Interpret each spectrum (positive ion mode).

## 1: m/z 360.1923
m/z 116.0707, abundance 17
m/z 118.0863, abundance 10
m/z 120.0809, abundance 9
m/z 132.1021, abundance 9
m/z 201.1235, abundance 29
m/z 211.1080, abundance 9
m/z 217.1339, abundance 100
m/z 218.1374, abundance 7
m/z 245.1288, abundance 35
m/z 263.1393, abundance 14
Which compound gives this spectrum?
Likely formula C19H25N3O4 ([M+H]+, ion C19H26N3O4+). Likely class: Polypeptides. It comes off at 2.7 min.
Chance of each structure for C19H25N3O4 [M+H]+: 0.46 Pro-Phe-Pro, O=C(NC(Cc1ccccc1)C(=O)N1CCCC1C(=O)O)C1CCCN1; 0.19 Phe-Pro-Pro, NC(Cc1ccccc1)C(=O)N1CCCC1C(=O)N1CCCC1C(=O)O; 0.35 something else
Assigned peaks: 263.1393 = C14H19N2O3+ (C5H7NO lost); 245.1288 = C14H17N2O2+ (C5H9NO2 lost); 217.1339 = C13H17N2O+ (C6H9NO3 lost); 211.1080 = C10H15N2O3+ (C9H11NO lost); 201.1235 = C9H17N2O3+ (C10H9NO lost); 132.1021 = C6H14NO2+; 120.0809 = C8H10N+; 118.0863 = C5H12NO2+; 116.0707 = C5H10NO2+

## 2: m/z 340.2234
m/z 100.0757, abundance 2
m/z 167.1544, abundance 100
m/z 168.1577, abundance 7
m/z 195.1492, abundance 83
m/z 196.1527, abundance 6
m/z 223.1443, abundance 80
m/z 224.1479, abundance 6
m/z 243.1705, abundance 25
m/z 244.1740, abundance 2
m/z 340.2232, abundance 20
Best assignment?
Tentative composition C17H30N3O4+. It comes off at 2.2 min.
Assigned peaks: 340.2232 = C17H30N3O4+ (precursor); 243.1705 = C12H23N2O3+ (C5H7NO lost); 223.1443 = C12H19N2O2+ (C5H11NO2 lost); 195.1492 = C11H19N2O+ (C6H11NO3 lost); 167.1544 = C10H19N2+ (C7H11NO4 lost)

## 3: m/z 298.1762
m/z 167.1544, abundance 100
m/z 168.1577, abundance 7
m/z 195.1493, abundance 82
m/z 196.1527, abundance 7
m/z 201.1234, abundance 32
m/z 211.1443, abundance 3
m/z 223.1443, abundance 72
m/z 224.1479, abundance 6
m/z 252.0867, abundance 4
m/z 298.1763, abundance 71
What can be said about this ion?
Tentative composition C14H24N3O4+. It comes off at 1.4 min.
Assigned peaks: 298.1763 = C14H24N3O4+ (precursor); 223.1443 = C12H19N2O2+ (C2H5NO2 lost); 201.1234 = C9H17N2O3+ (C5H7NO lost); 195.1493 = C11H19N2O+ (C3H5NO3 lost); 167.1544 = C10H19N2+ (C4H5NO4 lost)

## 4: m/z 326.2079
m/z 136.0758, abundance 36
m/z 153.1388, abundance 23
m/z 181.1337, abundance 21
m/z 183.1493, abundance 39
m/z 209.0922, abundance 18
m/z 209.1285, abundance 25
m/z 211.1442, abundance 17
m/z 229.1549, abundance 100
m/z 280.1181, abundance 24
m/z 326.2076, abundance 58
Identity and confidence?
Likely formula C16H27N3O4 ([M+H]+, ion C16H28N3O4+). It comes off at 1.8 min.
Assigned peaks: 326.2076 = C16H28N3O4+ (precursor); 229.1549 = C11H21N2O3+ (C5H7NO lost); 211.1442 = C11H19N2O2+ (C5H9NO2 lost); 209.1285 = C11H17N2O2+ (C5H11NO2 lost); 209.0922 = C10H13N2O3+ (C6H15NO lost); 183.1493 = C10H19N2O+ (C6H9NO3 lost); 181.1337 = C10H17N2O+ (C6H11NO3 lost); 153.1388 = C9H17N2+ (C7H11NO4 lost); 136.0758 = C8H10NO+ (C8H18N2O3 lost)

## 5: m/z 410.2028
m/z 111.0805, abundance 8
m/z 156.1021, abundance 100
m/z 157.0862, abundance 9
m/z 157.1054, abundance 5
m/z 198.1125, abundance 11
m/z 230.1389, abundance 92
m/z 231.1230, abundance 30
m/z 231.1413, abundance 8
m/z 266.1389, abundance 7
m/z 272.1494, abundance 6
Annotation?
The ion is best explained as C17H32NO10+. It comes off at 1.9 min.
Assigned peaks: 272.1494 = C13H22NO5+ (C4H10O5 lost); 266.1389 = C14H20NO4+ (C3H12O6 lost); 231.1230 = C11H19O5+ (C6H13NO5 lost); 230.1389 = C11H20NO4+ (C6H12O6 lost); 198.1125 = C10H16NO3+; 157.0862 = C8H13O3+; 156.1021 = C8H14NO2+; 111.0805 = C7H11O+

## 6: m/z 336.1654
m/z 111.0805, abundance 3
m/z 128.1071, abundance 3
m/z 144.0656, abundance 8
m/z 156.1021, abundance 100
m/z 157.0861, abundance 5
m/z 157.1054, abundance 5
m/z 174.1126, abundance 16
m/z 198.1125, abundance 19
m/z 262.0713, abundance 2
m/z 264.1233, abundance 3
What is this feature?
The ion is C14H26NO8+. It comes off at 1.9 min.
Assigned peaks: 198.1125 = C10H16NO3+ (C4H10O5 lost); 174.1126 = C8H16NO3+ (C6H10O5 lost); 157.0861 = C8H13O3+ (C6H13NO5 lost); 156.1021 = C8H14NO2+ (C6H12O6 lost); 144.0656 = C6H10NO3+ (C8H16O5 lost)

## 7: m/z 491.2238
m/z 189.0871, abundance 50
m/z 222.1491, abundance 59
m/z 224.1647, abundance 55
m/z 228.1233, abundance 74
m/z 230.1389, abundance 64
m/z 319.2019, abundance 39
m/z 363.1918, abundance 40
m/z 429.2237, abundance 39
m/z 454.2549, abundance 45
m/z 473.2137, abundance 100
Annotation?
Formula only (level 4): C21H34N2O11, [M+H]+. It comes off at 2.3 min.
Assigned peaks: 473.2137 = C21H33N2O10+ (H2O lost); 429.2237 = C20H33N2O8+ (CH2O3 lost); 363.1918 = C19H27N2O5+ (C2H8O6 lost); 319.2019 = C18H27N2O3+ (C3H8O8 lost); 230.1389 = C11H20NO4+; 228.1233 = C11H18NO4+; 224.1647 = C13H22NO2+; 222.1491 = C13H20NO2+; 189.0871 = C7H13N2O4+

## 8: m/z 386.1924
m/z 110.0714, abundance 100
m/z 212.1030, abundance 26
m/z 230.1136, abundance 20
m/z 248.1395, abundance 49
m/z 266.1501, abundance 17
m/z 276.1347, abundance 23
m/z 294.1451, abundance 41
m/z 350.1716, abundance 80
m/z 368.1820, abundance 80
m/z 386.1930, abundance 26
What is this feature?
The ion is C17H28N3O7+. It comes off at 1.7 min.
Assigned peaks: 386.1930 = C17H28N3O7+ (precursor); 368.1820 = C17H26N3O6+ (H2O lost); 350.1716 = C17H24N3O5+ (2 H2O lost); 294.1451 = C14H20N3O4+ (C3H8O3 lost); 276.1347 = C14H18N3O3+ (C3H10O4 lost); 266.1501 = C13H20N3O3+ (C4H8O4 lost); 248.1395 = C13H18N3O2+ (C4H10O5 lost); 230.1136 = C9H16N3O4+ (C8H12O3 lost); 212.1030 = C9H14N3O3+ (C8H14O4 lost); 110.0714 = C5H8N3+

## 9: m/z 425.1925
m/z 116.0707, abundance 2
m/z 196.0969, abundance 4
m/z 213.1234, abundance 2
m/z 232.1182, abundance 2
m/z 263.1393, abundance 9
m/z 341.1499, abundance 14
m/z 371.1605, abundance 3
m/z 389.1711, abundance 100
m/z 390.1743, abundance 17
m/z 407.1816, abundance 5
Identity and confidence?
Likely formula C20H28N2O8 ([M+H]+, ion C20H29N2O8+). It comes off at 2.1 min.
Chance of each structure for C20H28N2O8 [M+H]+: 0.07 O=C(O)C(Cc1ccccc1)NC(=O)C1CCCN1CC(=O)C(O)C(O)C(O)CO (in silico); 0.06 O=C(O)C(Cc1ccccc1)NC(=O)C1CCCN1CC1(O)OC(CO)C(O)C1O (in silico); 0.87 something else
Assigned peaks: 407.1816 = C20H27N2O7+ (H2O lost); 389.1711 = C20H25N2O6+ (2 H2O lost); 341.1499 = C19H21N2O4+ (CH8O4 lost); 263.1393 = C14H19N2O3+ (C6H10O5 lost)

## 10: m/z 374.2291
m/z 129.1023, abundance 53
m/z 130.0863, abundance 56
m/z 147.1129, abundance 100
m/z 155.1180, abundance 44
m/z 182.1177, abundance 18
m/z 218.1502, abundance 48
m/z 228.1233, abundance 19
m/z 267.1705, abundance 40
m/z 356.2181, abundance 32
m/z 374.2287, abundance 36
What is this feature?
Likely formula C17H31N3O6 ([M+H]+, ion C17H32N3O6+). It comes off at 2.3 min.
Assigned peaks: 374.2287 = C17H32N3O6+ (precursor); 356.2181 = C17H30N3O5+ (H2O lost); 267.1705 = C14H23N2O3+ (C3H9NO3 lost); 228.1233 = C11H18NO4+ (C6H14N2O2 lost); 218.1502 = C9H20N3O3+ (C8H12O3 lost); 182.1177 = C10H16NO2+ (C7H16N2O4 lost); 155.1180 = C8H15N2O+; 147.1129 = C6H15N2O2+; 130.0863 = C6H12NO2+; 129.1023 = C6H13N2O+

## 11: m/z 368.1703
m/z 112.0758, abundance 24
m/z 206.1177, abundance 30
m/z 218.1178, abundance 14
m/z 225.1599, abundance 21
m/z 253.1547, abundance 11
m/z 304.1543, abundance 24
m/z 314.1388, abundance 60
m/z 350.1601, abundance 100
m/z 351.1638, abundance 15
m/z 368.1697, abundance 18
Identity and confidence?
The ion is C18H26NO7+. It comes off at 2.5 min.
Assigned peaks: 368.1697 = C18H26NO7+ (precursor); 350.1601 = C18H24NO6+ (H2O lost); 314.1388 = C18H20NO4+ (3 H2O lost); 304.1543 = C17H22NO4+ (CH2O2 + H2O lost); 218.1178 = C13H16NO2+ (C5H10O5 lost); 206.1177 = C12H16NO2+ (C6H10O5 lost); 112.0758 = C6H10NO+

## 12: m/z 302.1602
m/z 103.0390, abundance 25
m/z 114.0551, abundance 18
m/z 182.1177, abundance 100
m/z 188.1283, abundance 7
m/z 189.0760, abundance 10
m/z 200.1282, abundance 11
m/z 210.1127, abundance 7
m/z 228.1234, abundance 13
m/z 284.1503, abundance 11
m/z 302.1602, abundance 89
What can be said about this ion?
The ion is C14H24NO6+. It comes off at 2.5 min.
Assigned peaks: 302.1602 = C14H24NO6+ (precursor); 284.1503 = C14H22NO5+ (H2O lost); 228.1234 = C11H18NO4+ (C3H6O2 lost); 210.1127 = C11H16NO3+ (C3H8O3 lost); 200.1282 = C10H18NO3+ (C4H6O3 lost); 189.0760 = C8H13O5+ (C6H11NO lost); 188.1283 = C9H18NO3+ (C5H6O3 lost); 182.1177 = C10H16NO2+ (C4H8O4 lost); 114.0551 = C5H8NO2+ (C9H16O4 lost); 103.0390 = C4H7O3+ (C10H17NO3 lost)

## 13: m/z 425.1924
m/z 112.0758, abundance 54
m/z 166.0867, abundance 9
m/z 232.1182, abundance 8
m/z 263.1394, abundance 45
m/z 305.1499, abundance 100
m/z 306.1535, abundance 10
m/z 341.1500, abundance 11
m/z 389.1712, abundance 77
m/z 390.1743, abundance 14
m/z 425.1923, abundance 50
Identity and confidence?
Likely formula C20H28N2O8 ([M+H]+, ion C20H29N2O8+). It comes off at 1.9 min.
Assigned peaks: 425.1923 = C20H29N2O8+ (precursor); 389.1712 = C20H25N2O6+ (2 H2O lost); 341.1500 = C19H21N2O4+ (CH8O4 lost); 305.1499 = C16H21N2O4+ (C4H8O4 lost); 263.1394 = C14H19N2O3+ (C6H10O5 lost); 232.1182 = C10H18NO5+ (C10H11NO3 lost); 166.0867 = C9H12NO2+; 112.0758 = C6H10NO+

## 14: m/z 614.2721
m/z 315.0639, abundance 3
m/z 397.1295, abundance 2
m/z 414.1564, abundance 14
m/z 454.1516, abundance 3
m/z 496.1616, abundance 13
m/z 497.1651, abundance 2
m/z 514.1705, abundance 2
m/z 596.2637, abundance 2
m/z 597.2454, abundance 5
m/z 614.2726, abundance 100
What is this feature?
Formula only (level 4): ion C30H38F2N7O3S+; adduct uncertain. It comes off at 1.7 min.
Assigned peaks: 614.2726 = C30H38F2N7O3S+ (precursor); 597.2454 = C30H35F2N6O3S+ (NH3 lost); 596.2637 = C30H36F2N7O2S+ (H2O lost); 514.1705 = C25H26F2N5O3S+ (C5H12N2 lost); 496.1616 = C25H24F2N5O2S+ (C5H14N2O lost); 454.1516 = C23H22F2N5OS+ (C7H16N2O2 lost); 397.1295 = C21H19F2N4S+

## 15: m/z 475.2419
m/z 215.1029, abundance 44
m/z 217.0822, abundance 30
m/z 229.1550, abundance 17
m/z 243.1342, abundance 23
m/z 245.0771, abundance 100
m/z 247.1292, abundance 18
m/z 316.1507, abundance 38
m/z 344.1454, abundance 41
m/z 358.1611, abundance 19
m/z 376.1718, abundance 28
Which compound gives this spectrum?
Likely formula C20H34N4O9 ([M+H]+, ion C20H35N4O9+). Likely class: Polypeptides. It comes off at 1.7 min.
Assigned peaks: 376.1718 = C15H26N3O8+ (C5H9NO lost); 358.1611 = C15H24N3O7+ (C5H11NO2 lost); 344.1454 = C14H22N3O7+ (C6H13NO2 lost); 316.1507 = C13H22N3O6+ (C7H13NO3 lost); 247.1292 = C10H19N2O5+; 245.0771 = C9H13N2O6+; 243.1342 = C11H19N2O4+; 229.1550 = C11H21N2O3+; 217.0822 = C8H13N2O5+; 215.1029 = C9H15N2O4+

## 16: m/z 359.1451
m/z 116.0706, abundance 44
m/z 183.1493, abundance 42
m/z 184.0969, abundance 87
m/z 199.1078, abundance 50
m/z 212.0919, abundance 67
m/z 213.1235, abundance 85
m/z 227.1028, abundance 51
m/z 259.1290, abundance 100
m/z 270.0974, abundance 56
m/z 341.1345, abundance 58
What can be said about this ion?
Likely formula C15H22N2O8 ([M+H]+, ion C15H23N2O8+). Likely class: Carboxylic acids and derivatives. It comes off at 1.2 min.
Assigned peaks: 341.1345 = C15H21N2O7+ (H2O lost); 270.0974 = C12H16NO6+ (C3H7NO2 lost); 259.1290 = C11H19N2O5+ (C4H4O3 lost); 227.1028 = C10H15N2O4+ (C5H8O4 lost); 213.1235 = C10H17N2O3+ (C5H6O5 lost); 212.0919 = C10H14NO4+ (C5H9NO4 lost); 199.1078 = C9H15N2O3+ (C6H8O5 lost); 184.0969 = C9H14NO3+ (C6H9NO5 lost); 183.1493 = C10H19N2O+ (C5H4O7 lost); 116.0706 = C5H10NO2+

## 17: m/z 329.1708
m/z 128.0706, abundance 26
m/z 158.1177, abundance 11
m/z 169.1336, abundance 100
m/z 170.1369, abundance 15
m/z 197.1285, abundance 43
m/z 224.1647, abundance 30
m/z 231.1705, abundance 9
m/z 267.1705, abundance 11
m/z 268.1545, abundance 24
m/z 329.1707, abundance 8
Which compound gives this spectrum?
The ion is C15H25N2O6+. It comes off at 2.3 min.
Assigned peaks: 329.1707 = C15H25N2O6+ (precursor); 268.1545 = C14H22NO4+ (CH3NO2 lost); 267.1705 = C14H23N2O3+ (CH2O3 lost); 231.1705 = C11H23N2O3+ (C4H2O3 lost); 224.1647 = C13H22NO2+ (C2H3NO4 lost); 197.1285 = C10H17N2O2+ (C5H8O4 lost); 169.1336 = C9H17N2O+ (C6H8O5 lost); 158.1177 = C8H16NO2+ (C7H9NO4 lost); 128.0706 = C6H10NO2+

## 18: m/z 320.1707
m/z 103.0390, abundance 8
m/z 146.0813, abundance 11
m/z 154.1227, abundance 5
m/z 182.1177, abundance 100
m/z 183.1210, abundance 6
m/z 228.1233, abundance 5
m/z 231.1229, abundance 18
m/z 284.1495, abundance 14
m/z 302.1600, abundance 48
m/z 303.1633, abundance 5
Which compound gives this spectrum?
Likely formula C14H25NO7 ([M+H]+, ion C14H26NO7+). It comes off at 2.7 min.
Assigned peaks: 302.1600 = C14H24NO6+ (H2O lost); 284.1495 = C14H22NO5+ (2 H2O lost); 231.1229 = C11H19O5+ (C3H7NO2 lost); 228.1233 = C11H18NO4+ (C3H8O3 lost); 182.1177 = C10H16NO2+ (C4H10O5 lost); 154.1227 = C9H16NO+ (C5H10O6 lost); 146.0813 = C6H12NO3+ (C8H14O4 lost); 103.0390 = C4H7O3+

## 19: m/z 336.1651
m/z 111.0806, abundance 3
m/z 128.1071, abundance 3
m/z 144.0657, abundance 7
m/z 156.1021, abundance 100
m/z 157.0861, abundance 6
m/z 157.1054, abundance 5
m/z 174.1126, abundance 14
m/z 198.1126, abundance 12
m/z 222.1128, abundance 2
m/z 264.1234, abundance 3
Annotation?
Likely formula C14H25NO8 ([M+H]+, ion C14H26NO8+). It comes off at 1.7 min.
Chance of each structure for C14H25NO8 [M+H]+: 0.12 O=C(O)CCCCCCC(=O)NC1OC(CO)C(O)C(O)C1O (in silico); 0.88 something else
Assigned peaks: 198.1126 = C10H16NO3+ (C4H10O5 lost); 174.1126 = C8H16NO3+ (C6H10O5 lost); 157.0861 = C8H13O3+ (C6H13NO5 lost); 156.1021 = C8H14NO2+ (C6H12O6 lost); 144.0657 = C6H10NO3+ (C8H16O5 lost)

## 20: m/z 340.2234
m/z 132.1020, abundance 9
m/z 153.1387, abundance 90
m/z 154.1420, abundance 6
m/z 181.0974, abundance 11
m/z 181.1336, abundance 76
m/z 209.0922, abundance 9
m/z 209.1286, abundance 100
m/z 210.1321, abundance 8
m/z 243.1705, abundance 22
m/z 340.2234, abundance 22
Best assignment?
Likely formula C17H29N3O4 ([M+H]+, ion C17H30N3O4+). It comes off at 2.5 min.
Assigned peaks: 340.2234 = C17H30N3O4+ (precursor); 243.1705 = C12H23N2O3+ (C5H7NO lost); 209.1286 = C11H17N2O2+ (C6H13NO2 lost); 209.0922 = C10H13N2O3+ (C7H17NO lost); 181.1336 = C10H17N2O+ (C7H13NO3 lost); 181.0974 = C9H13N2O2+ (C8H17NO2 lost); 153.1387 = C9H17N2+ (C8H13NO4 lost); 132.1020 = C6H14NO2+

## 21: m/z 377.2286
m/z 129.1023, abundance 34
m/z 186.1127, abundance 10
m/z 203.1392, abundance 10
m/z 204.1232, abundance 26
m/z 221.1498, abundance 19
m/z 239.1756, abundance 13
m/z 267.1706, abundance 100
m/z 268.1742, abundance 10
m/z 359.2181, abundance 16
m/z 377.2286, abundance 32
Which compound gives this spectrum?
Likely formula C17H32N2O7 ([M+H]+, ion C17H33N2O7+). It comes off at 1.9 min.
Assigned peaks: 377.2286 = C17H33N2O7+ (precursor); 359.2181 = C17H31N2O6+ (H2O lost); 267.1706 = C14H23N2O3+ (C3H10O4 lost); 239.1756 = C13H23N2O2+ (C4H10O5 lost); 221.1498 = C9H21N2O4+ (C8H12O3 lost); 204.1232 = C9H18NO4+ (C8H15NO3 lost); 203.1392 = C9H19N2O3+ (C8H14O4 lost); 186.1127 = C9H16NO3+ (C8H17NO4 lost); 129.1023 = C6H13N2O+

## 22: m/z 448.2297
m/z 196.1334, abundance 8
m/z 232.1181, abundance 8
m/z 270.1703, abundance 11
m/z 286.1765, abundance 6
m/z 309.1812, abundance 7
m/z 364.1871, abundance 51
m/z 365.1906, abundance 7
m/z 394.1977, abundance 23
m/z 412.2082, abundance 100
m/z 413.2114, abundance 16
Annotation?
Likely formula C19H33N3O9 ([M+H]+, ion C19H34N3O9+). Likely class: Carboxylic acids and derivatives. It comes off at 1.3 min.
Assigned peaks: 412.2082 = C19H30N3O7+ (2 H2O lost); 394.1977 = C19H28N3O6+ (3 H2O lost); 364.1871 = C18H26N3O5+ (CH8O4 lost); 309.1812 = C16H25N2O4+ (C3H9NO5 lost); 286.1765 = C13H24N3O4+ (C6H10O5 lost); 270.1703 = C14H24NO4+ (C5H10N2O5 lost); 232.1181 = C10H18NO5+; 196.1334 = C11H18NO2+

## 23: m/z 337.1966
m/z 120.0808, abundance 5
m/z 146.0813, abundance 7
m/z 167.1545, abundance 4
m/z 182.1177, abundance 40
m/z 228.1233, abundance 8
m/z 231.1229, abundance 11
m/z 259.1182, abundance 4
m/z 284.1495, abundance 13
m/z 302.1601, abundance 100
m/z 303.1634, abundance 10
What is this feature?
Likely formula C14H25NO7 ([M+NH4]+, ion C14H29N2O7+). It comes off at 2.6 min.
Assigned peaks: 302.1601 = C14H24NO6+ (H2O + NH3 lost); 284.1495 = C14H22NO5+ (2 H2O + NH3 lost); 231.1229 = C11H19O5+ (C3H10N2O2 lost); 228.1233 = C11H18NO4+ (C3H11NO3 lost); 182.1177 = C10H16NO2+ (C4H13NO5 lost); 167.1545 = C10H19N2+ (C4H10O7 lost); 146.0813 = C6H12NO3+ (C8H17NO4 lost); 120.0808 = C8H10N+

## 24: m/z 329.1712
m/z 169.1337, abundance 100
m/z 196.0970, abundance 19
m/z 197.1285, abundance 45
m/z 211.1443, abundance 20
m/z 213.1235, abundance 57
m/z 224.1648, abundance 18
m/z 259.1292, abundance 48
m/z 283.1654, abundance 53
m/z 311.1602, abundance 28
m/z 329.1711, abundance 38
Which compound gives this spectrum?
Likely formula C15H24N2O6 ([M+H]+, ion C15H25N2O6+). It comes off at 2.4 min.
Assigned peaks: 329.1711 = C15H25N2O6+ (precursor); 311.1602 = C15H23N2O5+ (H2O lost); 283.1654 = C14H23N2O4+ (CH2O2 lost); 259.1292 = C11H19N2O5+ (C4H6O lost); 224.1648 = C13H22NO2+ (C2H3NO4 lost); 213.1235 = C10H17N2O3+ (C5H8O3 lost); 211.1443 = C11H19N2O2+ (C4H6O4 lost); 197.1285 = C10H17N2O2+ (C5H8O4 lost); 196.0970 = C10H14NO3+ (C5H11NO3 lost); 169.1337 = C9H17N2O+ (C6H8O5 lost)

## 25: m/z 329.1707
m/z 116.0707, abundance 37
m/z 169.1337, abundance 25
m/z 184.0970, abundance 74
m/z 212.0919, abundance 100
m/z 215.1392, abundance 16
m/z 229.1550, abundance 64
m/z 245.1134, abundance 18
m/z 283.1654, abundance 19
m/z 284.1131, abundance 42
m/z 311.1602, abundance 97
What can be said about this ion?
Likely formula C15H24N2O6 ([M+H]+, ion C15H25N2O6+). It comes off at 2.7 min.
Assigned peaks: 311.1602 = C15H23N2O5+ (H2O lost); 284.1131 = C13H18NO6+ (C2H7N lost); 283.1654 = C14H23N2O4+ (CH2O2 lost); 245.1134 = C10H17N2O5+ (C5H8O lost); 229.1550 = C11H21N2O3+ (C4H4O3 lost); 215.1392 = C10H19N2O3+ (C5H6O3 lost); 212.0919 = C10H14NO4+ (C5H11NO2 lost); 184.0970 = C9H14NO3+ (C6H11NO3 lost); 169.1337 = C9H17N2O+ (C6H8O5 lost); 116.0707 = C5H10NO2+

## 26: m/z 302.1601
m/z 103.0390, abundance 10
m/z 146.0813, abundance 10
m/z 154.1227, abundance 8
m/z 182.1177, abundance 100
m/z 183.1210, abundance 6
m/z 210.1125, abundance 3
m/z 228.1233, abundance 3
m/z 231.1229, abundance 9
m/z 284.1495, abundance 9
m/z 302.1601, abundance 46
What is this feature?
The ion is C14H24NO6+. It comes off at 2.7 min.
Assigned peaks: 302.1601 = C14H24NO6+ (precursor); 284.1495 = C14H22NO5+ (H2O lost); 231.1229 = C11H19O5+ (C3H5NO lost); 182.1177 = C10H16NO2+ (C4H8O4 lost); 154.1227 = C9H16NO+ (C5H8O5 lost); 146.0813 = C6H12NO3+ (C8H12O3 lost); 103.0390 = C4H7O3+ (C10H17NO3 lost)

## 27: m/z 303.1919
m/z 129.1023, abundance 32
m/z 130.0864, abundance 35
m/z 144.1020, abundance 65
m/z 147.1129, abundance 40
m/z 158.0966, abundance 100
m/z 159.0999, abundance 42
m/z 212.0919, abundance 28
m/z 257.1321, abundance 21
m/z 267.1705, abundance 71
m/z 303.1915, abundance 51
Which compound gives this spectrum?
Likely formula C14H26N2O5 ([M+H]+, ion C14H27N2O5+). It comes off at 1.8 min.
Assigned peaks: 303.1915 = C14H27N2O5+ (precursor); 267.1705 = C14H23N2O3+ (2 H2O lost); 158.0966 = C11H12N+ (C3H15NO5 lost); 147.1129 = C6H15N2O2+ (C8H12O3 lost); 144.1020 = C7H14NO2+ (C7H13NO3 lost); 130.0864 = C6H12NO2+ (C8H15NO3 lost); 129.1023 = C6H13N2O+ (C8H14O4 lost)

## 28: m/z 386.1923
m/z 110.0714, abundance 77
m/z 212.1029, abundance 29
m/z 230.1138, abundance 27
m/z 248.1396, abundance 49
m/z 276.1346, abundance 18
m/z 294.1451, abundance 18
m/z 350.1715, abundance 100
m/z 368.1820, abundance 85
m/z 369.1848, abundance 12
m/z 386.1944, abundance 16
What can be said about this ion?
Likely formula C17H27N3O7 ([M+H]+, ion C17H28N3O7+). It comes off at 2.0 min.
Assigned peaks: 386.1944 = C17H28N3O7+ (precursor); 368.1820 = C17H26N3O6+ (H2O lost); 350.1715 = C17H24N3O5+ (2 H2O lost); 294.1451 = C14H20N3O4+ (C3H8O3 lost); 276.1346 = C14H18N3O3+ (C3H10O4 lost); 248.1396 = C13H18N3O2+ (C4H10O5 lost); 230.1138 = C9H16N3O4+ (C8H12O3 lost); 212.1029 = C9H14N3O3+ (C8H14O4 lost); 110.0714 = C5H8N3+

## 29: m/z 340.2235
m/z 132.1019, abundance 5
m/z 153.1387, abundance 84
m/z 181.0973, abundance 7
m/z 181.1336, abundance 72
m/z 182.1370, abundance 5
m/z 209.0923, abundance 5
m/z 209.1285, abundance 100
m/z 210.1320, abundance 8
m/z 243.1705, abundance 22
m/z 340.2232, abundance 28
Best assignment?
Likely formula C17H29N3O4 ([M+H]+, ion C17H30N3O4+). It comes off at 2.4 min.
Assigned peaks: 340.2232 = C17H30N3O4+ (precursor); 243.1705 = C12H23N2O3+ (C5H7NO lost); 209.1285 = C11H17N2O2+ (C6H13NO2 lost); 209.0923 = C10H13N2O3+ (C7H17NO lost); 181.1336 = C10H17N2O+ (C7H13NO3 lost); 181.0973 = C9H13N2O2+ (C8H17NO2 lost); 153.1387 = C9H17N2+ (C8H13NO4 lost); 132.1019 = C6H14NO2+

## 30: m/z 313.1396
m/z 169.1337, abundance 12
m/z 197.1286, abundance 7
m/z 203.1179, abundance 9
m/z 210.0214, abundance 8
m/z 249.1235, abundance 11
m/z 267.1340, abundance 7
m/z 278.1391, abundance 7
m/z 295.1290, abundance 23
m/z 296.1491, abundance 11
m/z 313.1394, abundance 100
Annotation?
Tentative composition C14H21N2O6+. It comes off at 1.3 min.
Assigned peaks: 313.1394 = C14H21N2O6+ (precursor); 295.1290 = C14H19N2O5+ (H2O lost); 267.1340 = C13H19N2O4+ (CH2O2 lost); 249.1235 = C13H17N2O3+ (CH2O2 + H2O lost); 203.1179 = C12H15N2O+ (C2H6O5 lost); 197.1286 = C10H17N2O2+ (C4H4O4 lost); 169.1337 = C9H17N2O+ (C5H4O5 lost)

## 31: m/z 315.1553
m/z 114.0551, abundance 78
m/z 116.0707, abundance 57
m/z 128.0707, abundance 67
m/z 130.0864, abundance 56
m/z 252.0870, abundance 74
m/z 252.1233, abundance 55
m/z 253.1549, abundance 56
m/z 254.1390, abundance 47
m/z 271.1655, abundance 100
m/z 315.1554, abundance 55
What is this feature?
The ion is C14H23N2O6+. It comes off at 1.9 min.
Assigned peaks: 315.1554 = C14H23N2O6+ (precursor); 271.1655 = C13H23N2O4+ (CO2 lost); 254.1390 = C13H20NO4+ (CH3NO2 lost); 253.1549 = C13H21N2O3+ (CH2O3 lost); 252.1233 = C13H18NO4+ (CH5NO2 lost); 252.0870 = C12H14NO5+ (C2H9NO lost); 130.0864 = C6H12NO2+ (C8H11NO4 lost); 128.0707 = C6H10NO2+ (C8H13NO4 lost); 116.0707 = C5H10NO2+ (C9H13NO4 lost); 114.0551 = C5H8NO2+

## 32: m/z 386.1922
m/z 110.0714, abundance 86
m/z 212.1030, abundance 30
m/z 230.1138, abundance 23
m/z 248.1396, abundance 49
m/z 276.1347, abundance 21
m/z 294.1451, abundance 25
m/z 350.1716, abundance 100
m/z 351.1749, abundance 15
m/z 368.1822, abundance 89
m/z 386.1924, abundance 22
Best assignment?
The ion is C17H28N3O7+. It comes off at 1.9 min.
Assigned peaks: 386.1924 = C17H28N3O7+ (precursor); 368.1822 = C17H26N3O6+ (H2O lost); 350.1716 = C17H24N3O5+ (2 H2O lost); 294.1451 = C14H20N3O4+ (C3H8O3 lost); 276.1347 = C14H18N3O3+ (C3H10O4 lost); 248.1396 = C13H18N3O2+ (C4H10O5 lost); 230.1138 = C9H16N3O4+ (C8H12O3 lost); 212.1030 = C9H14N3O3+ (C8H14O4 lost); 110.0714 = C5H8N3+

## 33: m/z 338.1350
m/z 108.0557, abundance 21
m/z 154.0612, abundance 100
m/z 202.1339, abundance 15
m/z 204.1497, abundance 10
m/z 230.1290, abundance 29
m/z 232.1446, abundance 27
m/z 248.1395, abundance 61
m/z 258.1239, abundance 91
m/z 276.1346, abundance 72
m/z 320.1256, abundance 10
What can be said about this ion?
Tentative composition C15H20N3O6+. It comes off at 2.1 min.
Assigned peaks: 320.1256 = C15H18N3O5+ (H2O lost); 276.1346 = C14H18N3O3+ (CH2O3 lost); 258.1239 = C14H16N3O2+ (CH4O4 lost); 248.1395 = C13H18N3O2+ (C2H2O4 lost); 232.1446 = C13H18N3O+ (C2H2O5 lost); 230.1290 = C13H16N3O+ (C2H4O5 lost); 204.1497 = C12H18N3+ (C3H2O6 lost); 202.1339 = C12H16N3+ (C3H4O6 lost); 154.0612 = C6H8N3O2+ (C9H12O4 lost); 108.0557 = C5H6N3+

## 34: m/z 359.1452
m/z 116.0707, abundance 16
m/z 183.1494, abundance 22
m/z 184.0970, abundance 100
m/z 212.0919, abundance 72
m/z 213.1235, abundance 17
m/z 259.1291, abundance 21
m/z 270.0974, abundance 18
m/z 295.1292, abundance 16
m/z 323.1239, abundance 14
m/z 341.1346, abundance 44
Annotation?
Likely formula C15H22N2O8 ([M+H]+, ion C15H23N2O8+). It comes off at 1.3 min.
Assigned peaks: 341.1346 = C15H21N2O7+ (H2O lost); 323.1239 = C15H19N2O6+ (2 H2O lost); 295.1292 = C14H19N2O5+ (CH2O2 + H2O lost); 270.0974 = C12H16NO6+ (C3H7NO2 lost); 259.1291 = C11H19N2O5+ (C4H4O3 lost); 213.1235 = C10H17N2O3+ (C5H6O5 lost); 212.0919 = C10H14NO4+ (C5H9NO4 lost); 184.0970 = C9H14NO3+ (C6H9NO5 lost); 183.1494 = C10H19N2O+ (C5H4O7 lost); 116.0707 = C5H10NO2+

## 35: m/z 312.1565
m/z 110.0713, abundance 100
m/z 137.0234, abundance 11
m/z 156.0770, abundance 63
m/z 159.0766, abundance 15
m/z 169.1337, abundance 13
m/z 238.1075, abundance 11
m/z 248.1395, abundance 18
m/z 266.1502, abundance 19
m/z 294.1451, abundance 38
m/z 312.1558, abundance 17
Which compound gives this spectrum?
Likely formula C14H21N3O5 ([M+H]+, ion C14H22N3O5+). It comes off at 1.5 min.
Assigned peaks: 312.1558 = C14H22N3O5+ (precursor); 294.1451 = C14H20N3O4+ (H2O lost); 266.1502 = C13H20N3O3+ (CH2O2 lost); 248.1395 = C13H18N3O2+ (CH2O2 + H2O lost); 238.1075 = C12H16NO4+ (C2H6N2O lost); 169.1337 = C9H17N2O+ (C5H5NO4 lost); 159.0766 = C6H11N2O3+ (C8H11NO2 lost); 156.0770 = C6H10N3O2+ (C8H12O3 lost); 137.0234 = C7H5O3+ (C7H17N3O2 lost); 110.0713 = C5H8N3+

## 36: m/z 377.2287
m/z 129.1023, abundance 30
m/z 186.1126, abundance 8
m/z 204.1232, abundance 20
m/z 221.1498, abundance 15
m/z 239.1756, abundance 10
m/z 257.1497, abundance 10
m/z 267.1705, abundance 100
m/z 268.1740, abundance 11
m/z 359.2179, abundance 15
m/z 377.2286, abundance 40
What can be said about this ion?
Likely formula C17H32N2O7 ([M+H]+, ion C17H33N2O7+). It comes off at 1.8 min.
Assigned peaks: 377.2286 = C17H33N2O7+ (precursor); 359.2179 = C17H31N2O6+ (H2O lost); 267.1705 = C14H23N2O3+ (C3H10O4 lost); 257.1497 = C12H21N2O4+ (C5H12O3 lost); 239.1756 = C13H23N2O2+ (C4H10O5 lost); 221.1498 = C9H21N2O4+ (C8H12O3 lost); 204.1232 = C9H18NO4+ (C8H15NO3 lost); 186.1126 = C9H16NO3+ (C8H17NO4 lost); 129.1023 = C6H13N2O+

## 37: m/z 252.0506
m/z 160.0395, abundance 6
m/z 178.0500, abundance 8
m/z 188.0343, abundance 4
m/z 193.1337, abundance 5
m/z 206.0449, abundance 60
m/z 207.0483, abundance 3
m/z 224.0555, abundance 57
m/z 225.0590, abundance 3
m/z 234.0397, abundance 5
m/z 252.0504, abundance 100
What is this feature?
Likely formula C11H9NO6 ([M+H]+, ion C11H10NO6+). It comes off at 2.0 min.
Chance of each structure for C11H9NO6 [M+H]+: 0.13 O=C(O)c1cc(C(=O)O)c2c(n1)C(O)C(O)C=C2 (in silico); 0.87 something else
Assigned peaks: 252.0504 = C11H10NO6+ (precursor); 234.0397 = C11H8NO5+ (H2O lost); 224.0555 = C10H10NO5+ (CO lost); 206.0449 = C10H8NO4+ (CH2O2 lost); 188.0343 = C10H6NO3+ (CH2O2 + H2O lost); 178.0500 = C9H8NO3+ (C2H2O3 lost); 160.0395 = C9H6NO2+ (C2H4O4 lost)

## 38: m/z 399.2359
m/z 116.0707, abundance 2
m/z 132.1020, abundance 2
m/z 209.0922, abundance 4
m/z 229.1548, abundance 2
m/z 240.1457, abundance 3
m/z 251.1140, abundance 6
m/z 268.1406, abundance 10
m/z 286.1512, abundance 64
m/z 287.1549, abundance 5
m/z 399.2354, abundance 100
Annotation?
Likely formula C17H30N6O5 ([M+H]+, ion C17H31N6O5+). It comes off at 1.7 min.
Assigned peaks: 399.2354 = C17H31N6O5+ (precursor); 286.1512 = C11H20N5O4+ (C6H11NO lost); 268.1406 = C11H18N5O3+ (C6H13NO2 lost); 251.1140 = C11H15N4O3+ (C6H16N2O2 lost); 240.1457 = C10H18N5O2+ (C7H13NO3 lost); 209.0922 = C10H13N2O3+ (C7H18N4O2 lost)

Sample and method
Organism: Actinobacteria bacterium OK006
Acquired on: Q Exactive
Material: culture supernatant
Extract: methanol-water (1:1)
Strain: Actinobacteria bacterium OK006
Medium: R2A
Method: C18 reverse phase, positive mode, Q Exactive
Study: Populus trees 153 microbial isolates
Tags: Populus tree, Plant-microbiome
